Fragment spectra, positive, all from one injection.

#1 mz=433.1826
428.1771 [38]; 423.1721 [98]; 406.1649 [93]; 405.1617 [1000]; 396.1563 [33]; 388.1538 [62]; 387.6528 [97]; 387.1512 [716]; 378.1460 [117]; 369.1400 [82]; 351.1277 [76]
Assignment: No confident match or formula. Retention 5.4 min.

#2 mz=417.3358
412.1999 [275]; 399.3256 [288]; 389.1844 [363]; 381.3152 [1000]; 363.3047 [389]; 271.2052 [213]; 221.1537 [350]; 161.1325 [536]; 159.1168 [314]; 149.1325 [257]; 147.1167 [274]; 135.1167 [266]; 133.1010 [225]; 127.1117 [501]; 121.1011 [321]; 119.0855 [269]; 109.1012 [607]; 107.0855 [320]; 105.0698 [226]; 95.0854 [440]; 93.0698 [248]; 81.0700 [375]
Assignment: The ion is C27H45O3+. Likely class: Steroids and steroid derivatives. Retention 5.4 min.
Annotated peaks: 81.0700 = C6H9+; 93.0698 = C7H9+; 95.0854 = C7H11+; 105.0698 = C8H9+; 107.0855 = C8H11+; 109.1012 = C8H13+; 119.0855 = C9H11+; 121.1011 = C9H13+; 127.1117 = C8H15O+; 135.1167 = C10H15+; 147.1167 = C11H15+; 149.1325 = C11H17+; 159.1168 = C12H15+; 161.1325 = C12H17+; 221.1537 = C14H21O2+; 271.2052 = C19H27O+; 363.3047 = C27H39+; 381.3152 = C27H41O+; 399.3256 = C27H43O2+

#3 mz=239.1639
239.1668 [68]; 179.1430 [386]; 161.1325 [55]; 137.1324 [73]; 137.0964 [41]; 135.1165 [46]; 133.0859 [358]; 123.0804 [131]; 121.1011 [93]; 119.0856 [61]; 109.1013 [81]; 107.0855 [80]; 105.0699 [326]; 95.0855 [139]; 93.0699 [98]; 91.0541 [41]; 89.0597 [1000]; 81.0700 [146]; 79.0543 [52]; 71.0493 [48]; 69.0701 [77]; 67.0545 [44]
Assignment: The ion is C14H23O3+. Retention 5.4 min.
Annotated peaks: 67.0545 = C5H7+; 69.0701 = C5H9+; 71.0493 = C4H7O+; 79.0543 = C6H7+; 81.0700 = C6H9+; 91.0541 = C7H7+; 93.0699 = C7H9+; 95.0855 = C7H11+; 105.0699 = C8H9+; 107.0855 = C8H11+; 109.1013 = C8H13+; 119.0856 = C9H11+; 121.1011 = C9H13+; 123.0804 = C8H11O+; 135.1165 = C10H15+; 137.0964 = C9H13O+; 137.1324 = C10H17+; 161.1325 = C12H17+; 179.1430 = C12H19O+; 239.1668 = C14H23O3+ (precursor)

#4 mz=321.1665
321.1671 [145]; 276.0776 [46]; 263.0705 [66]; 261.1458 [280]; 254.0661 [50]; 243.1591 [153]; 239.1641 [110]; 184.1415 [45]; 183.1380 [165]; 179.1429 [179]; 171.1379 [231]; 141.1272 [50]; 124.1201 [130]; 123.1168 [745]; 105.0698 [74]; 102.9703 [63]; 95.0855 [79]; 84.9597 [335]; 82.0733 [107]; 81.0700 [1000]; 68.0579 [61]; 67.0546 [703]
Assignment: The ion is C16H26NaO5+. May be an in-source fragment. Retention 5.4 min.
Annotated peaks: 67.0546 = C5H7+; 81.0700 = C6H9+; 95.0855 = C7H11+; 105.0698 = C8H9+; 123.1168 = C9H15+; 141.1272 = C9H17O+; 171.1379 = C10H19O2+; 179.1429 = C12H19O+; 183.1380 = C11H19O2+; 239.1641 = C14H23O3+; 243.1591 = C13H23O4+; 261.1458 = C14H22NaO3+; 321.1671 = C16H26NaO5+ (precursor)

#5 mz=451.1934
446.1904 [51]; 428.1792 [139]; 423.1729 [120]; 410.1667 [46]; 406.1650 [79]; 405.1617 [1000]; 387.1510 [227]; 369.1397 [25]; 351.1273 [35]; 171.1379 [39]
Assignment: Unassigned. Retention 5.4 min.

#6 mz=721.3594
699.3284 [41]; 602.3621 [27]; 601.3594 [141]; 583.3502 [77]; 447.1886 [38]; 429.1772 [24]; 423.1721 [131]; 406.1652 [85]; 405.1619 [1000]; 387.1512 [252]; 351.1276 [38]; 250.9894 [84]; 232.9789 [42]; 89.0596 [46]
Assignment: Not annotated. Retention 5.4 min.

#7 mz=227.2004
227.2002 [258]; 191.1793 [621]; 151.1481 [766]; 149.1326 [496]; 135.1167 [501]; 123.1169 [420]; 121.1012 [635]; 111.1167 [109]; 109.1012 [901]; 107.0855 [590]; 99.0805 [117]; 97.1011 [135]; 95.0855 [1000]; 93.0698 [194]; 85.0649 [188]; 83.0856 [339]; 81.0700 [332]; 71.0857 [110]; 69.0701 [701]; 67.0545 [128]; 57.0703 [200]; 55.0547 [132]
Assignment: Ion C14H27O2+, likely [M+H]+ of C14H26O2; structure open. Retention 5.4 min.
Annotated peaks: 55.0547 = C4H7+; 57.0703 = C4H9+; 67.0545 = C5H7+; 69.0701 = C5H9+; 71.0857 = C5H11+; 81.0700 = C6H9+; 83.0856 = C6H11+; 85.0649 = C5H9O+; 93.0698 = C7H9+; 95.0855 = C7H11+; 97.1011 = C7H13+; 99.0805 = C6H11O+; 107.0855 = C8H11+; 109.1012 = C8H13+; 111.1167 = C8H15+; 121.1012 = C9H13+; 123.1169 = C9H15+; 149.1326 = C11H17+; 151.1481 = C11H19+; 191.1793 = C14H23+; 227.2002 = C14H27O2+ (precursor)

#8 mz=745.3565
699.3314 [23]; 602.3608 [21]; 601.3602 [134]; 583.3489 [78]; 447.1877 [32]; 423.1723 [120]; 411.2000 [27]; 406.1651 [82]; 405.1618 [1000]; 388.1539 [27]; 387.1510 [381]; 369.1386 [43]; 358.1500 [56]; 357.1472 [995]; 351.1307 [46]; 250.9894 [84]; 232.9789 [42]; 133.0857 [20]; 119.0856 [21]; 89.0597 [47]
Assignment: No confident match or formula. Retention 5.5 min.

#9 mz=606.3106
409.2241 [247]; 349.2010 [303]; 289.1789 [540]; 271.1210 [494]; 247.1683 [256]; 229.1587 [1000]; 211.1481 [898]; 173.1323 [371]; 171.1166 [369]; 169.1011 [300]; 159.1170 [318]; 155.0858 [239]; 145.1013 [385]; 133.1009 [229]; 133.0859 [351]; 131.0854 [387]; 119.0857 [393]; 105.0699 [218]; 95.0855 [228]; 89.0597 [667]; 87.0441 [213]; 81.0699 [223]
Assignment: The ion is C28H48NO13+. Retention 5.5 min.
Annotated peaks: 81.0699 = C6H9+; 87.0441 = C4H7O2+; 89.0597 = C4H9O2+; 95.0855 = C7H11+; 105.0699 = C8H9+; 119.0857 = C9H11+; 131.0854 = C10H11+; 145.1013 = C11H13+; 155.0858 = C12H11+; 159.1170 = C12H15+; 169.1011 = C13H13+; 171.1166 = C13H15+; 173.1323 = C13H17+; 211.1481 = C16H19+; 229.1587 = C16H21O+; 247.1683 = C16H23O2+; 271.1210 = C16H17NO3+•; 289.1789 = C18H25O3+; 349.2010 = C20H29O5+; 409.2241 = C25H31NO4+•

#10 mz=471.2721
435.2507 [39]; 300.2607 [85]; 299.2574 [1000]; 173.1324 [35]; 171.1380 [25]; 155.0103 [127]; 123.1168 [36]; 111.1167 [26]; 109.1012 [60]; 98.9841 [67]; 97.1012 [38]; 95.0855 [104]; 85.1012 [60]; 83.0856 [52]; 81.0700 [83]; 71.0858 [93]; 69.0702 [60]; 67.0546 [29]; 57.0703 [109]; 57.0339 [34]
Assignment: [M+H]+ of LPG 15:0, C21H43O9P. Retention 5.5 min.
Annotated peaks: 57.0703 = C4H9+; 69.0702 = C5H9+; 71.0858 = C5H11+; 81.0700 = C6H9+; 83.0856 = C6H11+; 85.1012 = C6H13+; 95.0855 = C7H11+; 98.9841 = H4O4P+; 109.1012 = C8H13+; 155.0103 = C3H8O5P+; 299.2574 = C18H35O3+

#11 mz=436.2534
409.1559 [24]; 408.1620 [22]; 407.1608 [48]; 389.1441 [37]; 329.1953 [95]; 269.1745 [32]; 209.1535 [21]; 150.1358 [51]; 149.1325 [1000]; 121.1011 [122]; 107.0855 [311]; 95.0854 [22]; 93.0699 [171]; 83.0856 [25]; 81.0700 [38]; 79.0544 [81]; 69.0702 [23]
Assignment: Ion C20H38NO9+, likely [M+NH4]+ of C20H34O9; structure open. Retention 5.5 min.
Annotated peaks: 79.0544 = C6H7+; 93.0699 = C7H9+; 107.0855 = C8H11+; 121.1011 = C9H13+; 149.1325 = C11H17+; 329.1953 = C17H29O6+

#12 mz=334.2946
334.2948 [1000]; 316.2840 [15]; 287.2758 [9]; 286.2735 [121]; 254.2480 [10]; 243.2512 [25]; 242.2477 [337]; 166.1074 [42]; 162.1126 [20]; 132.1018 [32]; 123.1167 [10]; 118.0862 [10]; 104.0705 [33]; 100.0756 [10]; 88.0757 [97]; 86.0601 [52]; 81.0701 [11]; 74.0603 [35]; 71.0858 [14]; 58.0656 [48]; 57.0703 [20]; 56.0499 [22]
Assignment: The ion is C18H40NO4+. Likely class: Organonitrogen compounds. Retention 5.6 min.
Annotated peaks: 56.0499 = C3H6N+; 57.0703 = C4H9+; 58.0656 = C3H8N+; 71.0858 = C5H11+; 74.0603 = C3H8NO+; 86.0601 = C4H8NO+; 88.0757 = C4H10NO+; 104.0705 = C4H10NO2+; 132.1018 = C6H14NO2+; 162.1126 = C7H16NO3+; 166.1074 = C6H16NO4+; 242.2477 = C15H32NO+; 286.2735 = C17H36NO2+; 316.2840 = C18H38NO3+; 334.2948 = C18H40NO4+ (precursor)

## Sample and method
Species: Homo sapiens
Acquired on: Q Exactive
Study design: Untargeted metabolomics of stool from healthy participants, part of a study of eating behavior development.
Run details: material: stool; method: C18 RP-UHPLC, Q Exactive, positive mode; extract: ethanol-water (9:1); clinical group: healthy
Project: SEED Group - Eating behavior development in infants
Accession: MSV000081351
